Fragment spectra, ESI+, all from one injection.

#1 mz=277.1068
**ABUNDANT (>50%)** 133.0652 [C9H9O+]
**LESS ABUNDANT (10-50%)** 81.0343 [C5H5O+] 99.0448 [C5H7O2+] 126.1281 127.0393 [C6H7O3+] 277.1079 [C15H17O5+ precursor]
**LOW ABUNDANCE (<10%)** 69.0343 [C4H5O+] 91.9302 97.0292 107.0861 [C8H11+] 109.0292 [C6H5O2+] 127.1314 134.0687 261.0298
Assignment: The ion is C15H17O5+. Confidence 0.99. RT 126 s.

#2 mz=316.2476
**ABUNDANT (>50%)** 85.0292 [C4H5O2+]
**LESS ABUNDANT (10-50%)** 102.0920 316.2481 [C17H34NO4+ precursor]
**LOW ABUNDANCE (<10%)** 59.0613 60.0817 [C3H10N+] 81.0708 [C6H9+] 86.0326 91.9299 95.0860 [C7H11+] 123.1170 144.1023 [C7H14NO2+] 155.1433 [C10H19O+] 232.9282 257.1752 [C14H25O4+ (C3H9N lost)]
Assignment: [M+H]+ of CAR 10:0, C17H33NO4; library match, given at the level the spectrum supports. Belongs to acylcarnitine. RT 122 s.

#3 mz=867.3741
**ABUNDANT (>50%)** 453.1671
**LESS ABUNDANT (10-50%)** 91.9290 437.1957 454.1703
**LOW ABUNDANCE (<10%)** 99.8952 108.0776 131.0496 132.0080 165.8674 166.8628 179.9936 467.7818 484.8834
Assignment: No annotation. RT 134 s.

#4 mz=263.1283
**ABUNDANT (>50%)** 69.0344 [C4H5O+] 83.0499 [C5H7O+] 111.0446 [C6H7O2+] 113.0602 [C6H9O2+] 133.0651 [C9H9O+] 263.1279 [C15H19O4+ precursor]
**LESS ABUNDANT (10-50%)** 85.0292 [C4H5O2+] 119.0859 [C9H11+] 135.0806 [C9H11O+] 145.1013 [C11H13+] 157.1015 [C12H13+] 173.0964 [C12H13O+ (C3H6O3 lost)] 203.1069 [C13H15O2+ (C2H4O2 lost)] 214.2166
Assignment: The ion is C15H19O4+. Confidence 0.99. RT 129 s.

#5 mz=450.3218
**ABUNDANT (>50%)** 414.3009 [C26H40NO3+ (2 H2O lost)]
**LESS ABUNDANT (10-50%)** 59.0613 74.0972 76.0401 [C2H6NO2+] 107.0861 [C8H11+] 158.0817 [C7H12NO3+] 201.1642 [C15H21+] 215.1801 [C16H23+] 321.2581 [C24H33+] 339.2695 [C24H35O+] 415.3041 432.3116 [C26H42NO4+ (H2O lost)]
**LOW ABUNDANCE (<10%)** 81.0707 [C6H9+] 88.1129
Assignment: Formula C26H43NO5, ion [M+H]+. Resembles Glycoursodeoxycholic acid (CC(CCC(=O)NCC(=O)O)C1CCC2C3C(O)CC4CC(O)CCC4(C)C3CCC12C) but not peak for peak; possibly an isomer. The spectrum does not separate it from glycodeoxycholic acid (CC(CCC(=O)NCC(=O)O)C1CCC2C3CCC4CC(O)CCC4(C)C3CC(O)C12C). Class: Lipids and lipid-like molecules > Steroids and steroid derivatives. RT 124 s.

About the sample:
Species: Homo sapiens
MS platform: Q-Exactive
Preparation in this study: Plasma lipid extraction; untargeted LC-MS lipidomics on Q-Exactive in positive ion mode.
Method: positive mode LC-MS, Q-Exactive
Clinical group: early-stage lung cancer
Material: plasma
Study: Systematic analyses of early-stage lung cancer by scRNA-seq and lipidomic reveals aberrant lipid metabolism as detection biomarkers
